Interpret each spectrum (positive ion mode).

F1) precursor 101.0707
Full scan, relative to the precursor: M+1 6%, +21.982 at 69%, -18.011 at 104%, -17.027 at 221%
  40.9225: 6%
  56.0494: 29% C3H6N+
  78.9063: 7%
  84.0443: 100% C4H6NO+
  101.0709: 7% C4H9N2O+ (precursor)
The ion is C4H9N2O+. Confidence 0.99. Elutes at 10.1 min. Collision energy 50.

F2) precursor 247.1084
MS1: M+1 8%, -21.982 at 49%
  58.9889: 66%
  67.0296: 68% C3H3N2+
  111.9777: 65%
  120.0989: 71%
  144.9931: 100% C3H6NaO3S+
The ion is C8H20N2NaO3S+. Likely class: Organic sulfonic acids and derivatives. Another ion of the same compound would help confirm this. Confidence 0.98. Elutes at 9.6 min. Collision energy 50.

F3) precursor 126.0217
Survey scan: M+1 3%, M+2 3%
  44.0494: 77% C2H6N+
  55.9165: 2%
  108.0113: 37% C2H6NO2S+
  108.0441: 10%
  126.0219: 100% C2H8NO3S+ (precursor)
C2H7NO3S, seen as [M+H]+; assigned to Taurine, NCCS(=O)(=O)O. Confidence 0.96. Elutes at 9.2 min. Collision energy 50.
Structure candidates for C2H7NO3S [M+H]+, most likely first: Taurine, NCCS(=O)(=O)O: 0.96; other: 0.04

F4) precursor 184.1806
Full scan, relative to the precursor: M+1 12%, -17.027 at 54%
  70.0650: 24% C4H8N+
  72.0809: 100% C4H10N+
  98.0965: 23% C6H12N+
  113.1073: 88% C6H13N2+
  127.9278: 19%
  169.0686: 27%
  184.1796: 33% C10H22N3+ (precursor)
The ion is C10H22N3+. Confidence 1.00. Elutes at 8.8 min. Collision energy 50.

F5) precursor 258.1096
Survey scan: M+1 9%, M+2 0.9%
  60.0807: 11% C3H10N+
  71.0728: 3%
  86.0963: 22% C5H12N+
  98.9841: 3% H4O4P+
  104.1069: 100% C5H14NO+
  124.9997: 31% C2H6O4P+
  184.0731: 14% C5H15NO4P+
  258.1100: 10% C8H21NO6P+ (precursor)
Putatively Glycero-3-phosphocholine (C8H20NO6P, [M+H]+): C[N+](C)(C)CCOP(=O)([O-])OCC(O)CO Isomers are not excluded. Elutes at 10.2 min. Collision energy 50.

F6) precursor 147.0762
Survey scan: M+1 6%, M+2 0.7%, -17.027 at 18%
  56.0494: 3% C3H6N+
  84.0443: 100% C4H6NO+
  101.0708: 5% C4H9N2O+
  102.0547: 3% C4H8NO2+
  130.0497: 54% C5H8NO3+
  147.0763: 6% C5H11N2O3+ (precursor)
Neutral formula C5H10N2O3 ([M+H]+); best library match Glutamine, SMILES NC(CCC(=N)O)C(=O)O. Elutes at 10.0 min. Collision energy 50.

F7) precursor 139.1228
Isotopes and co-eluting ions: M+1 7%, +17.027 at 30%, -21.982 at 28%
  42.0337: 4% C2H4N+
  63.0800: 2%
  70.0652: 6% C4H8N+
  92.1102: 10%
  97.0759: 3% C5H9N2+
  98.0962: 9% C6H12N+
  111.0919: 13% C6H11N2+
  121.0397: 5%
  136.8873: 2%
  139.1229: 100% C8H15N2+ (precursor)
The ion is C8H15N2+. Confidence 1.00. Elutes at 9.3 min. Collision energy 50.

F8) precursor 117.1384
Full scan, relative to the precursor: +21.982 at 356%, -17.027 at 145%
  55.0541: 30% C4H7+
  56.0067: 21%
  58.0652: 57% C3H8N+
  64.8825: 18%
  70.9852: 18%
  72.0809: 50% C4H10N+
  100.1120: 100% C6H14N+
  117.1386: 23% C6H17N2+ (precursor)
C6H17N2+; most likely C6H16N2 as [M+H]+. No structure assigned. Likely class: Organonitrogen compounds. Confidence 0.94. Elutes at 9.4 min. Collision energy 50.

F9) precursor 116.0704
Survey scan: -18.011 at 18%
  48.9600: 4%
  55.0075: 4%
  70.0651: 100% C4H8N+
  72.0809: 26% C4H10N+
  73.0843: 8%
  88.8603: 4%
  98.0965: 6%
  116.0704: 25% C5H10NO2+ (precursor)
The ion is C5H10NO2+. Likely class: Carboxylic acids and derivatives. May be an in-source fragment. Confidence 1.00. Elutes at 8.9 min. Collision energy 50.

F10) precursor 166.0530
  56.0494: 38% C3H6N+
  74.0236: 100% C2H4NO2+
  75.0262: 18%
  102.0551: 19% C4H8NO2+ (piece *CCC(N)C(=O)O)
  120.0814: 19%
  149.0274: 9% C5H9O3S+
  166.0540: 8% C5H12NO3S+ (precursor)
Putatively Methionine sulfoxide (C5H11NO3S, [M+H]+): CS(=O)CCC(N)C(=O)O. Elutes at 9.6 min. Collision energy 50.

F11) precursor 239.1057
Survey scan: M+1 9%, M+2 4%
  70.0651: 6% C4H8N+
  84.0807: 3% C5H10N+
  88.0756: 9% C4H10NO+
  97.0760: 1% C5H9N2+
  99.0914: 2% C5H11N2+
  100.0757: 1% C5H10NO+
  112.0994: 4%
  113.1070: 1%
  128.0943: 2%
  131.1178: 20% C6H15N2O+
  141.1384: 1%
  143.1178: 2% C7H15N2O+
  152.0375: 7% C4H10NO3S+
  164.0379: 1% C5H10NO3S+
  192.0568: 2%
  195.0801: 1% C6H15N2O3S+
  221.0953: 1% C8H17N2O3S+
  237.0907: 1%
  239.1059: 100% C8H19N2O4S+ (precursor)
[M+H]+ of 4-(2-Hydroxyethyl)-1-piperazineethanesulfonic acid (C8H18N2O4S); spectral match. [NH+]1(CCO)CCN(CCS(=O)(=O)[O-])CC1. (Organoheterocyclic compounds / Diazinanes). Elutes at 9.7 min. Collision energy 50.

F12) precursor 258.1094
  60.0808: 11% C3H10N+
  86.0963: 26% C5H12N+
  98.9845: 6% H4O4P+
  104.1069: 100% C5H14NO+
  124.9997: 22% C2H6O4P+
  184.0733: 15% C5H15NO4P+
[M+H]+ of Glycero-3-phosphocholine (C8H20NO6P); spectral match. C[N+](C)(C)CCOP(=O)([O-])OCC(O)CO. Belongs to Lipids and lipid-like molecules / Glycerophospholipids. Elutes at 9.8 min. Collision energy 50.

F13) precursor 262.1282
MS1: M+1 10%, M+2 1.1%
  57.0337: 4% C3H5O+
  60.0807: 18% C3H10N+
  85.0283: 100% C4H5O2+
  101.0236: 6% C4H5O3+
  103.0385: 6% C4H7O3+
  144.1021: 4% C7H14NO2+
  203.0558: 5% C8H11O6+
  262.1284: 32% C11H20NO6+ (precursor)
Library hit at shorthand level: CAR 4:1;O2 | C11H19NO6 | [M+H]+. (acylcarnitine). Elutes at 8.9 min. Collision energy 50.

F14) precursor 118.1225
  46.0652: 10% C2H8N+
  55.0543: 20% C4H7+
  58.0653: 39% C3H8N+
  59.0729: 77%
  72.0807: 100% C4H10N+
  100.1122: 8% C6H14N+
  118.1226: 23% C6H16NO+ (precursor)
The ion is C6H16NO+. Likely class: Organonitrogen compounds. Confidence 1.00. Elutes at 9.5 min. Collision energy 50.
Structure candidates for C6H16NO [M]+, most likely first: 2-methylcholine, CC(O)C[N+](C)(C)C: 0.10; other: 0.90

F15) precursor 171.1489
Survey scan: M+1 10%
  46.0651: 100% C2H8N+
  53.0770: 24%
  55.0542: 33% C4H7+
  57.0702: 32% C4H9+
  72.0445: 100% C3H6NO+
  89.0709: 34% C3H9N2O+
  91.0734: 26%
  103.0177: 29%
  108.8511: 25%
  171.1494: 50% C9H19N2O+ (precursor)
C9H19N2O+; most likely C9H18N2O as [M+H]+. No structure assigned. Likely class: Organic carbonic acids and derivatives. Confidence 0.95. Elutes at 10.2 min. Collision energy 50.
Structure candidates for C9H18N2O [M+H]+, most likely first: 3-Cyclohexyl-1,1-dimethylurea, CN(C)C(=O)NC1CCCCC1: 0.30; other: 0.70

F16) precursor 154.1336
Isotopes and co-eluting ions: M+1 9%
  60.0807: 26% C3H10N+
  68.0493: 3%
  95.0603: 100% C5H7N2+
  154.1339: 58% C8H16N3+ (precursor)
The ion is C8H16N3+. May be an in-source fragment. Confidence 1.00. Elutes at 10.0 min. Collision energy 50.

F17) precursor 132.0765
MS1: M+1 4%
  43.0290: 11%
  44.0494: 80% C2H6N+
  87.0552: 5% C3H7N2O+
  90.0548: 100% C3H8NO2+
  114.0662: 3% C4H8N3O+
  132.0766: 85% C4H10N3O2+ (precursor)
Putatively Creatine (C4H9N3O2, [M+H]+): CN(CC(=O)O)C(=N)N. Elutes at 9.0 min. Collision energy 50.

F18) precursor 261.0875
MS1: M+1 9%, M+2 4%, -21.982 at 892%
  84.0807: 3% C5H10N+
  100.0755: 2% C5H10NO+
  112.0995: 1%
  128.0943: 1%
  131.1174: 1% C6H15N2O+ (piece *N1CCN(CCO)CC1)
  143.1180: 1% C7H15N2O+ (piece *CN1CCN(CCO)CC1)
  157.1333: 10% C8H17N2O+ (piece *CCN1CCN(CCO)CC1)
  174.0195: 1% C4H9NNaO3S+
  261.0878: 100% C8H18N2NaO4S+ (precursor)
C8H18N2O4S, seen as [M+Na]+; assigned to 4-(2-Hydroxyethyl)-1-piperazineethanesulfonic acid, O=S(=O)(O)CCN1CCN(CCO)CC1. Confidence 0.98. Elutes at 9.8 min. Collision energy 50.
Structure candidates for C8H18N2O4S [M+Na]+, most likely first: 4-(2-Hydroxyethyl)-1-piperazineethanesulfonic acid, O=S(=O)(O)CCN1CCN(CCO)CC1: 0.98; other: 0.02

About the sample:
Organism: Homo sapiens (uninfected)
MS platform: Thermo Orbitrap Exploris 240
Time: 8 h
Health: uninfected
Treatment: vehicle (DMSO)
Material: red blood cells
Run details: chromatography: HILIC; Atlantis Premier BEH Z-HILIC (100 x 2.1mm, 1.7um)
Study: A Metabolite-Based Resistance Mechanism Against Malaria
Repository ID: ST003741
